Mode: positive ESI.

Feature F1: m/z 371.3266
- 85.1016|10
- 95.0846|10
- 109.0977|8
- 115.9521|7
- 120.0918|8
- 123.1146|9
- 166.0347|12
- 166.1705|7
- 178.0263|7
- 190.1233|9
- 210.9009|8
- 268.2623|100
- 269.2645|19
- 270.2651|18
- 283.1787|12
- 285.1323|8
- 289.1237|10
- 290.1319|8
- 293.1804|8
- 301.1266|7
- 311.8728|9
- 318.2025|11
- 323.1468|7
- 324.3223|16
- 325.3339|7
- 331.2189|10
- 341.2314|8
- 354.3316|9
The ion is C21H43N2O3+. (p = 0.97). RT 366 s.
Fragment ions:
- 85.1016 C6H13+
- 95.0846 C7H11+
- 190.1233 C12H16NO+
- 268.2623 C17H34NO+

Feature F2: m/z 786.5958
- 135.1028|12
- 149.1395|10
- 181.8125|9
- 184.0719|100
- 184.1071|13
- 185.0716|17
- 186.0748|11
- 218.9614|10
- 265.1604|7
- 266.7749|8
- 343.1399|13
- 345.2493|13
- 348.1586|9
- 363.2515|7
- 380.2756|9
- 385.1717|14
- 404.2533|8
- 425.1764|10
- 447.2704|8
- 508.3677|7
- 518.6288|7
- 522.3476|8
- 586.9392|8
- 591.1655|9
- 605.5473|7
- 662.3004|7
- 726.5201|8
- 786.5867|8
Lipid: PC 36:2 (C44H84NO8P, [M+H]+). RT 460 s.
Fragment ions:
- 363.2515 C22H35O4+

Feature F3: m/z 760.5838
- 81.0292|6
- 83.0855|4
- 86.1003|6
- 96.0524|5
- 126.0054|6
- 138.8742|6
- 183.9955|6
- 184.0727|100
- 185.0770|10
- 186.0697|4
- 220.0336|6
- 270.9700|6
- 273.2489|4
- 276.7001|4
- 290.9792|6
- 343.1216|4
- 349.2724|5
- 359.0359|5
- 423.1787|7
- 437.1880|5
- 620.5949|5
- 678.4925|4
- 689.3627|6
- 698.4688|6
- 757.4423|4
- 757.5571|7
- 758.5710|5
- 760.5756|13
Fragments are those of a phosphatidylcholine. Mass fits PC 34:1, C42H82NO8P, as [M+H]+. RT 483 s.
Fragment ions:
- 83.0855 C6H11+
- 184.0727 C5H15NO4P+
- 349.2724 C22H37O3+
- 620.5949 C40H78NO3+

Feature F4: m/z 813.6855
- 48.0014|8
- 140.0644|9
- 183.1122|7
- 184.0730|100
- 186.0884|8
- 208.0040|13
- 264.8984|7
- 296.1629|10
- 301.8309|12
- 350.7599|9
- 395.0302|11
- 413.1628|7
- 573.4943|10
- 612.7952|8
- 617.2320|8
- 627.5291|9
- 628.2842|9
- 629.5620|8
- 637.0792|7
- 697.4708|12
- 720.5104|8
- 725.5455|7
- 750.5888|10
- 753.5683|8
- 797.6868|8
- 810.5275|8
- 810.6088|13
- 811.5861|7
SM 42:2;O2, C47H93N2O6P, [M+H]+; sphingomyelin by its class-specific fragments. RT 486 s.
Fragment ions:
- 183.1122 C9H15N2O2+
- 184.0730 C5H15NO4P+
- 186.0884 C5H17NO4P+
- 296.1629 C12H27NO5P+
- 629.5620 C38H78O4P+

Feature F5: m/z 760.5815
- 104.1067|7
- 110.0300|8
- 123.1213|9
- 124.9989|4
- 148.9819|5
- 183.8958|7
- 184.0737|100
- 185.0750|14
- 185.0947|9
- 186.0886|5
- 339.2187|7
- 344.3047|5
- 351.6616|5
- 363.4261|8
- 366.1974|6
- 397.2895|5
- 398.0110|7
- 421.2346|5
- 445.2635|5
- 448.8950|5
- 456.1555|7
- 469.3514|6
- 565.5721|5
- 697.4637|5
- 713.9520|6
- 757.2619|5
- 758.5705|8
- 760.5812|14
PC 34:1, C42H82NO8P, [M+H]+; phosphatidylcholine by its class-specific fragments. Sum composition; the individual chains are not resolved. RT 488 s.
Fragment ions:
- 104.1067 C5H14NO+
- 124.9989 C2H6O4P+
- 184.0737 C5H15NO4P+
- 185.0947 C6H18O4P+
- 186.0886 C5H17NO4P+
- 397.2895 C30H37+
- 421.2346 C20H38O7P+
- 565.5721 C41H73+
- 760.5812 precursor

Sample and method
Organism or sample type: Mus musculus
MS platform: maXis
This injection: a blank or control run
This injection: material: duodenum tissue; method: C18 reverse phase, ESI positive, maXis impact HD; extract: methanol-water (7:3)
Data set: GF vs. SPF Mouse Duodenum
